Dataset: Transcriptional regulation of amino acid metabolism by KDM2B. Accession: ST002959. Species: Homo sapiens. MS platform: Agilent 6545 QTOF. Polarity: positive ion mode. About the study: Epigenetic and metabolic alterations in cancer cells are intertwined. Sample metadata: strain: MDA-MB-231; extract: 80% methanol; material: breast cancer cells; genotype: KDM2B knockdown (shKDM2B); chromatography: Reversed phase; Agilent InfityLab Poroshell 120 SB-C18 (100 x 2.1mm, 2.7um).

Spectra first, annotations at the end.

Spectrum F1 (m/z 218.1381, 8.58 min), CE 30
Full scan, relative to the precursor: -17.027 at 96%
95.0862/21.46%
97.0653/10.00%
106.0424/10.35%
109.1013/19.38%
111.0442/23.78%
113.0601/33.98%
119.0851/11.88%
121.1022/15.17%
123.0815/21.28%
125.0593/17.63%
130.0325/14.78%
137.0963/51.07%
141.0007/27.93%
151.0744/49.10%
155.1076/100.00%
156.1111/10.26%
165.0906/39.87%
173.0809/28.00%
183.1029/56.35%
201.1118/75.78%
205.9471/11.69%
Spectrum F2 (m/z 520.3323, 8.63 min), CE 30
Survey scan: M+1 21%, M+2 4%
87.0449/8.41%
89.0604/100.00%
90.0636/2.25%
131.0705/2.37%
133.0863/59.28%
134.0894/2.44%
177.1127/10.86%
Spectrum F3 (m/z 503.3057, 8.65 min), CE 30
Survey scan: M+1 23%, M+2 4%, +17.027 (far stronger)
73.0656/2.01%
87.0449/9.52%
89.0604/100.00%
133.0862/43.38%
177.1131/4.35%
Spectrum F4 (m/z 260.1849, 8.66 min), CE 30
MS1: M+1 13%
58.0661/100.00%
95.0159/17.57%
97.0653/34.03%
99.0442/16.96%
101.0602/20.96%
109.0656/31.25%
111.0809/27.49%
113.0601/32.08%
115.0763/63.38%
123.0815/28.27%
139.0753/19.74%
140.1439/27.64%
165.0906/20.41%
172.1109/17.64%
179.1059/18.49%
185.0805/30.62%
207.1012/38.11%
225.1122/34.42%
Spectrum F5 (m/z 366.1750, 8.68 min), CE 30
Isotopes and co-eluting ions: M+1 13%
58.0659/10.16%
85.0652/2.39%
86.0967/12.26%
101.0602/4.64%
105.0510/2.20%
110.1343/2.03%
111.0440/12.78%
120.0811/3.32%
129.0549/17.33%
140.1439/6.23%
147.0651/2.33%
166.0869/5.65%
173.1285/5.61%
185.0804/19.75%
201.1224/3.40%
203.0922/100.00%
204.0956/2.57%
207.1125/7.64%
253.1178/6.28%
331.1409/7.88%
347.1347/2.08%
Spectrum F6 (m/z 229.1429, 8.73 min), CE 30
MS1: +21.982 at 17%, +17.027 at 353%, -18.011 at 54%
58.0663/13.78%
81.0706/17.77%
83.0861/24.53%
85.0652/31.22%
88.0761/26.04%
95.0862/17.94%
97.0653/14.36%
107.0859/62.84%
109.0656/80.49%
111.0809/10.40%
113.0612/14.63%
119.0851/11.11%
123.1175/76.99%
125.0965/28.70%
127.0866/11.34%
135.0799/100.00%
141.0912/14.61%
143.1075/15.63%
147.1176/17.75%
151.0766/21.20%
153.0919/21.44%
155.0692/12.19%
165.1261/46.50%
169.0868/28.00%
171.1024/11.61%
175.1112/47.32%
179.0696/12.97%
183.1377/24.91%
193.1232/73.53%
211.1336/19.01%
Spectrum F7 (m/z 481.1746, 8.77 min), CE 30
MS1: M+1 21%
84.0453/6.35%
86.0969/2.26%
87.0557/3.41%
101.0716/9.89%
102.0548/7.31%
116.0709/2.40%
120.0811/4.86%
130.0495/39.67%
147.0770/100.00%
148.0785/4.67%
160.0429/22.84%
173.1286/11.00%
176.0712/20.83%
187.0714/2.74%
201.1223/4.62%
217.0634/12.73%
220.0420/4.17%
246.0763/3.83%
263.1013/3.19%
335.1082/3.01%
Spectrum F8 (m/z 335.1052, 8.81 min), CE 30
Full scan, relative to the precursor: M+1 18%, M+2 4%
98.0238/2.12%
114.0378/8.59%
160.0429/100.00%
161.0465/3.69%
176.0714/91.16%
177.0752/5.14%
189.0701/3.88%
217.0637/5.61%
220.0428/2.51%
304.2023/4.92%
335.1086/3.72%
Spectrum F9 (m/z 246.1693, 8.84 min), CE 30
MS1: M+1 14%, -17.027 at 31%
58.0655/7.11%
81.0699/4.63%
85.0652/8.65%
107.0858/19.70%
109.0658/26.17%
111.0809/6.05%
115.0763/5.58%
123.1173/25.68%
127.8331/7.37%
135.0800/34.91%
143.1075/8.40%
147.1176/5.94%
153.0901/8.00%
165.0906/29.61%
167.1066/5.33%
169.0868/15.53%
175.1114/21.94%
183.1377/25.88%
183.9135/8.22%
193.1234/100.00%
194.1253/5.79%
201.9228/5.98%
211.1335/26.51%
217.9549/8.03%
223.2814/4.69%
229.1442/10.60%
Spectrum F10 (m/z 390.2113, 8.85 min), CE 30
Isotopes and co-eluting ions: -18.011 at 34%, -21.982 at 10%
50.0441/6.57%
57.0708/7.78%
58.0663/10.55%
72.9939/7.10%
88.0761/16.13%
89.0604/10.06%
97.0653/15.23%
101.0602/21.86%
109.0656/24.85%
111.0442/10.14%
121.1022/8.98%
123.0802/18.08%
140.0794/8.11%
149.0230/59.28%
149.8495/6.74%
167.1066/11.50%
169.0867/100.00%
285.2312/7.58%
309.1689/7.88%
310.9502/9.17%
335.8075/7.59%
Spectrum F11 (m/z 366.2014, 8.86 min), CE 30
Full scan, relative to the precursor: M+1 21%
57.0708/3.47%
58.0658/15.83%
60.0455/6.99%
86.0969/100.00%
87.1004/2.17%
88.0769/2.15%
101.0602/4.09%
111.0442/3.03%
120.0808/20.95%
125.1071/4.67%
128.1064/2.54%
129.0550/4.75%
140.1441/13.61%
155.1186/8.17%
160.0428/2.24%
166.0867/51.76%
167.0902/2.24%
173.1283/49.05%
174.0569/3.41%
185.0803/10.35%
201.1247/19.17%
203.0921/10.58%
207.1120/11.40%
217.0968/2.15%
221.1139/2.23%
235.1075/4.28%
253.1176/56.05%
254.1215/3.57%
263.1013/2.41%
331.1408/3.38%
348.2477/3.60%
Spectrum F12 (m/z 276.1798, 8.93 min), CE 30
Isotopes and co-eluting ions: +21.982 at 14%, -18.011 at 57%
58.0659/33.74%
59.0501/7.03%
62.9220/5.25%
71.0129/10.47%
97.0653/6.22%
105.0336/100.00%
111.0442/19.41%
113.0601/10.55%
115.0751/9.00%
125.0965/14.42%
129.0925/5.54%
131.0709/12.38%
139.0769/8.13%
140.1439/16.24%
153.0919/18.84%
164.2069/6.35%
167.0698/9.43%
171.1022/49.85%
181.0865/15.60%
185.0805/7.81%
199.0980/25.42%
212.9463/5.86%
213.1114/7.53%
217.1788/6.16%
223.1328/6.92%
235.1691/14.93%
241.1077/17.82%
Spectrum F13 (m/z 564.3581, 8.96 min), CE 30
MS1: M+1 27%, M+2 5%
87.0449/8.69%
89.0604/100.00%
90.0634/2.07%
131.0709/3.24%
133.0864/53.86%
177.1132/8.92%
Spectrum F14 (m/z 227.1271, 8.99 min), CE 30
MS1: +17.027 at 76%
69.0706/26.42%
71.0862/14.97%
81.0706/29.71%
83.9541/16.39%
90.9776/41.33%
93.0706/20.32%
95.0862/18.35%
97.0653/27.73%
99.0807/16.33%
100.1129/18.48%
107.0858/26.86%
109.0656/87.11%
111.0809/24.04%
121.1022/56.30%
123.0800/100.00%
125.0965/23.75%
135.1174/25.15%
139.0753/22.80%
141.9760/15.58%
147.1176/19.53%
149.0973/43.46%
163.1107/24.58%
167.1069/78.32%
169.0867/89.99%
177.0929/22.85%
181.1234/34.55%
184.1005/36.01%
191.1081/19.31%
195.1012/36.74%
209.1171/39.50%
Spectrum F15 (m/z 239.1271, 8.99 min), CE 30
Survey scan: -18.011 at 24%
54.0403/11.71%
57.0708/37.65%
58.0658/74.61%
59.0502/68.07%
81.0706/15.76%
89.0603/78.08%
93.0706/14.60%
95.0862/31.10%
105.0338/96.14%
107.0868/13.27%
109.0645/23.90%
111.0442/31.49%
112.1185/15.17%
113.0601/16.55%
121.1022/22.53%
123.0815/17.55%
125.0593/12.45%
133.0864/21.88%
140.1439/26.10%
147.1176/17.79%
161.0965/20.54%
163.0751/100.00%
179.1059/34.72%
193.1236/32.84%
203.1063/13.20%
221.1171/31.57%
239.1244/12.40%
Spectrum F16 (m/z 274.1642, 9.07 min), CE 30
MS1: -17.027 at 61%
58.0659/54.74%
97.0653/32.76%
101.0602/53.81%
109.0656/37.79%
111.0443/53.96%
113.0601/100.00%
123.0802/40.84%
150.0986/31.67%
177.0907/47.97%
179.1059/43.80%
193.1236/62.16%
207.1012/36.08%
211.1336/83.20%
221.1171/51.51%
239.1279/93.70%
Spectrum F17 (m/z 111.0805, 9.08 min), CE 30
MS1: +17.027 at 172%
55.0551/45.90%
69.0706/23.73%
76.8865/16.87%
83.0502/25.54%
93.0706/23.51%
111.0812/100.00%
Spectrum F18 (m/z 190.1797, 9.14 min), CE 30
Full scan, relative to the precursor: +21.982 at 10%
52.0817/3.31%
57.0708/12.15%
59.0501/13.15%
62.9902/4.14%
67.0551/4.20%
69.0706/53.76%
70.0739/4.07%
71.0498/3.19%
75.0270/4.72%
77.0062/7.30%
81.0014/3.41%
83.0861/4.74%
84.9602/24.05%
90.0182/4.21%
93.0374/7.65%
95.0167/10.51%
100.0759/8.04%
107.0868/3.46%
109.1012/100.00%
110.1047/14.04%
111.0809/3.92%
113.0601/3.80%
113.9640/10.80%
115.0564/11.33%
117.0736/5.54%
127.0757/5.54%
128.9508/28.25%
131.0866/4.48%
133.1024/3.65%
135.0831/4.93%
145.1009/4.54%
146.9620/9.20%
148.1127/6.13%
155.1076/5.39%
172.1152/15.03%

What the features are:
F1 (218.1381): Ion C10H20NO4+, likely [M+NH4]+ of C10H16O4; structure open.
Fragment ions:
- 201.1118 = C10H17O4+
- 183.1029 = C10H15O3+
- 173.0809 = C8H13O4+
- 165.0906 = C10H13O2+
- 155.1076 = C9H15O2+
- 137.0963 = C9H13O+
- 125.0593 = C7H9O2+
- 123.0815 = C8H11O+
- 121.1022 = C9H13+
- 119.0851 = C9H11+
- 113.0601 = C6H9O2+
- 111.0442 = C6H7O2+
- 109.1013 = C8H13+
- 106.0424 = C7H6O+•
- 97.0653 = C6H9O+
- 95.0862 = C7H11+
F2 (520.3323): [M+NH4]+, C22H46O12, OCCOCCOCCOCCOCCOCCOCCOCCOCCOCCOCCO, undecaethylene glycol [level 2] Regioisomers cannot be ruled out by MS2.
Fragment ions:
- 177.1127 = C8H17O4+ (piece *CCOCCOCCOCCO)
- 133.0863 = C6H13O3+ (piece *CCOCCOCCO)
- 131.0705 = C6H11O3+
- 89.0604 = C4H9O2+ (piece *CCOCCO)
- 87.0449 = C4H7O2+
F3 (503.3057): [M+H]+ of undecaethylene glycol (C22H46O12); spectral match. C(COCCOCCOCCOCCOCCO)OCCOCCOCCOCCOCCO.
Fragment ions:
- 177.1131 = C8H17O4+ (piece *CCOCCOCCOCCO)
- 133.0862 = C6H13O3+ (piece *CCOCCOCCO)
- 89.0604 = C4H9O2+ (piece *CCOCCO)
- 87.0449 = C4H7O2+
F4 (260.1849): Composition C13H26NO4+; not identified further.
Fragment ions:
- 165.0906 = C10H13O2+
- 140.1439 = C9H18N+
- 139.0753 = C8H11O2+
- 123.0815 = C8H11O+
- 115.0763 = C6H11O2+
- 113.0601 = C6H9O2+
- 111.0809 = C7H11O+
- 109.0656 = C7H9O+
- 101.0602 = C5H9O2+
- 99.0442 = C5H7O2+
- 97.0653 = C6H9O+
- 58.0661 = C3H8N+
F5 (366.1750): Ion C15H28NO9+, likely [M+NH4]+ of C15H24O9; structure open.
Fragment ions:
- 331.1409 = C15H23O8+
- 203.0922 = C9H15O5+
- 185.0804 = C9H13O4+
- 166.0869 = C9H12NO2+
- 129.0549 = C6H9O3+
- 111.0440 = C6H7O2+
- 101.0602 = C5H9O2+
Candidates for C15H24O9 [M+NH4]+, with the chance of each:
- O=C(O)CCCCC(=O)OCC(CO)OC(=O)CCCCC(=O)O 0.30
- O=C(O)CCCCC(=O)OCC(O)COC(=O)CCCCC(=O)O (in silico) 0.10
- other 0.60
F6 (229.1429): Ion C12H21O4+, likely [M+H]+ of C12H20O4; structure open.
Fragment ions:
- 211.1336 = C12H19O3+
- 193.1232 = C12H17O2+
- 183.1377 = C11H19O2+
- 171.1024 = C9H15O3+
- 169.0868 = C9H13O3+
- 153.0919 = C9H13O2+
- 151.0766 = C9H11O2+
- 147.1176 = C11H15+
- 143.1075 = C8H15O2+
- 141.0912 = C8H13O2+
- 135.0799 = C9H11O+
- 125.0965 = C8H13O+
- 123.1175 = C9H15+
- 119.0851 = C9H11+
- 111.0809 = C7H11O+
- 109.0656 = C7H9O+
- 107.0859 = C8H11+
- 97.0653 = C6H9O+
- 95.0862 = C7H11+
- 85.0652 = C5H9O+
- 83.0861 = C6H11+
- 81.0706 = C6H9+
F7 (481.1746): Ion C21H29N4O7S+, likely [M+H]+ of C21H28N4O7S; structure open. Likely class: Carboxylic acids and derivatives.
Fragment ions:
- 176.0712 = C10H10NO2+
- 173.1286 = C8H17N2O2+
- 160.0429 = C6H10NO2S+
- 147.0770 = C5H11N2O3+
- 130.0495 = C5H8NO3+
- 120.0811 = C8H10N+
- 102.0548 = C4H8NO2+
- 101.0716 = C4H9N2O+
- 84.0453 = C4H6NO+
Candidates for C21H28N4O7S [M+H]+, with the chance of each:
- CC1(C)SC(C(NC(=O)Cc2ccccc2)C(=O)NC(CCC(N)=O)C(=O)O)NC1C(=O)O (in silico) 0.19
- other 0.81
F8 (335.1052): C16H18N2O4S, seen as [M+H]+. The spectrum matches Penicillin G, CC1(C)SC2C(NC(=O)Cc3ccccc3)C(=O)N2C1C(=O)O (MSI level 2).
Fragment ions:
- 335.1086 = C16H19N2O4S+ precursor
- 220.0428 = C11H10NO2S+
- 176.0714 = C10H10NO2+
- 160.0429 = C6H10NO2S+
- 114.0378 = C5H8NS+
- 98.0238 = C4H4NO2+
F9 (246.1693): Ion C12H24NO4+, likely [M+NH4]+ of C12H20O4; structure open.
Fragment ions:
- 229.1442 = C12H21O4+
- 211.1335 = C12H19O3+
- 193.1234 = C12H17O2+
- 183.1377 = C11H19O2+
- 175.1114 = C12H15O+
- 169.0868 = C9H13O3+
- 167.1066 = C10H15O2+
- 165.0906 = C10H13O2+
- 147.1176 = C11H15+
- 143.1075 = C8H15O2+
- 135.0800 = C9H11O+
- 123.1173 = C9H15+
- 115.0763 = C6H11O2+
- 111.0809 = C7H11O+
- 109.0658 = C7H9O+
- 107.0858 = C8H11+
- 85.0652 = C5H9O+
- 81.0699 = C6H9+
F10 (390.2113): Composition C18H32NO8+; not identified further.
Fragment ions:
- 169.0867 = C9H13O3+
- 167.1066 = C10H15O2+
- 149.0230 = C8H5O3+
- 123.0802 = C8H11O+
- 121.1022 = C9H13+
- 111.0442 = C6H7O2+
- 109.0656 = C7H9O+
- 101.0602 = C5H9O2+
- 97.0653 = C6H9O+
- 89.0604 = C4H9O2+
- 57.0708 = C4H9+
F11 (366.2014): Ion C18H28N3O5+, likely [M+H]+ of C18H27N3O5; structure open.
Fragment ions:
- 235.1075 = C12H15N2O3+
- 203.0921 = C9H15O5+
- 201.1247 = C9H17N2O3+
- 185.0803 = C7H11N3O3+•
- 173.1283 = C8H17N2O2+
- 166.0867 = C9H12NO2+
- 155.1186 = C8H15N2O+
- 140.1441 = C9H18N+
- 129.0550 = C6H9O3+
- 125.1071 = C7H13N2+
- 120.0808 = C8H10N+
- 101.0602 = C5H9O2+
- 86.0969 = C5H12N+
- 60.0455 = C2H6NO+
- 58.0658 = C3H8N+
Candidates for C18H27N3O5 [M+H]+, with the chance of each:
- Ile-Ser-Phe, CCC(C)C(N)C(=O)NC(CO)C(=O)NC(Cc1ccccc1)C(=O)O 0.50
- Leu-Ser-Phe, CC(C)CC(N)C(=O)NC(CO)C(=O)NC(Cc1ccccc1)C(=O)O 0.12
- other 0.38
F12 (276.1798): Composition C13H26NO5+; not identified further.
Fragment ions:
- 223.1328 = C13H19O3+
- 199.0980 = C10H15O4+
- 181.0865 = C10H13O3+
- 171.1022 = C9H15O3+
- 131.0709 = C6H11O3+
- 125.0965 = C8H13O+
- 115.0751 = C6H11O2+
- 113.0601 = C6H9O2+
- 111.0442 = C6H7O2+
- 105.0336 = C7H5O+
- 97.0653 = C6H9O+
- 71.0129 = C3H3O2+
- 59.0501 = C3H7O+
F13 (564.3581): Level 3: C24H50O13 | [M+NH4]+ | dodecaethylene glycol or isomer | OCCOCCOCCOCCOCCOCCOCCOCCOCCOCCOCCOCCO.
Fragment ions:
- 177.1132 = C8H17O4+
- 133.0864 = C6H13O3+
- 131.0709 = C6H11O3+
- 89.0604 = C4H9O2+
- 87.0449 = C4H7O2+
F14 (227.1271): Ion C12H19O4+, likely [M+H]+ of C12H18O4; structure open.
Fragment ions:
- 209.1171 = C12H17O3+
- 195.1012 = C11H15O3+
- 191.1081 = C12H15O2+
- 181.1234 = C11H17O2+
- 169.0867 = C9H13O3+
- 167.1069 = C10H15O2+
- 149.0973 = C10H13O+
- 147.1176 = C11H15+
- 139.0753 = C8H11O2+
- 135.1174 = C10H15+
- 125.0965 = C8H13O+
- 123.0800 = C8H11O+
- 121.1022 = C9H13+
- 111.0809 = C7H11O+
- 109.0656 = C7H9O+
- 107.0858 = C8H11+
- 99.0807 = C6H11O+
- 97.0653 = C6H9O+
- 95.0862 = C7H11+
- 93.0706 = C7H9+
- 81.0706 = C6H9+
- 71.0862 = C5H11+
- 69.0706 = C5H9+
Candidates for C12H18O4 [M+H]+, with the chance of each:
- bis(prop-2-enyl) hexanedioate, C=CCOC(=O)CCCCC(=O)OCC=C 0.08
- 3, 5, 7-trimethyl-2, 5-octadienedioic-8-methyl ester, COC(=O)C(C)C=C(C)CC(C)=CC(=O)O 0.03
- other 0.89
F15 (239.1271): Ion C13H19O4+, likely [M+H]+ of C13H18O4; structure open.
Fragment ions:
- 221.1171 = C13H17O3+
- 203.1063 = C13H15O2+
- 193.1236 = C12H17O2+
- 163.0751 = C10H11O2+
- 161.0965 = C11H13O+
- 147.1176 = C11H15+
- 133.0864 = C6H13O3+
- 125.0593 = C7H9O2+
- 123.0815 = C8H11O+
- 121.1022 = C9H13+
- 113.0601 = C6H9O2+
- 111.0442 = C6H7O2+
- 109.0645 = C7H9O+
- 107.0868 = C8H11+
- 105.0338 = C7H5O+
- 95.0862 = C7H11+
- 93.0706 = C7H9+
- 89.0603 = C4H9O2+
- 81.0706 = C6H9+
- 59.0502 = C3H7O+
- 57.0708 = C4H9+
F16 (274.1642): Composition C13H24NO5+; not identified further.
Fragment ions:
- 239.1279 = C13H19O4+
- 221.1171 = C13H17O3+
- 211.1336 = C12H19O3+
- 193.1236 = C12H17O2+
- 177.0907 = C11H13O2+
- 123.0802 = C8H11O+
- 113.0601 = C6H9O2+
- 111.0443 = C6H7O2+
- 109.0656 = C7H9O+
- 101.0602 = C5H9O2+
- 97.0653 = C6H9O+
F17 (111.0805): Ion C7H11O+, likely [M+H]+ of C7H10O; structure open.
Fragment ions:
- 111.0812 = C7H11O+ precursor
- 93.0706 = C7H9+
- 83.0502 = C5H7O+
- 69.0706 = C5H9+
- 55.0551 = C4H7+
F18 (190.1797): Ion C10H24NO2+, likely [M+NH4]+ of C10H20O2; structure open.
Fragment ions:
- 109.1012 = C8H13+
- 83.0861 = C6H11+
- 69.0706 = C5H9+
- 67.0551 = C5H7+
- 59.0501 = C3H7O+
- 57.0708 = C4H9+
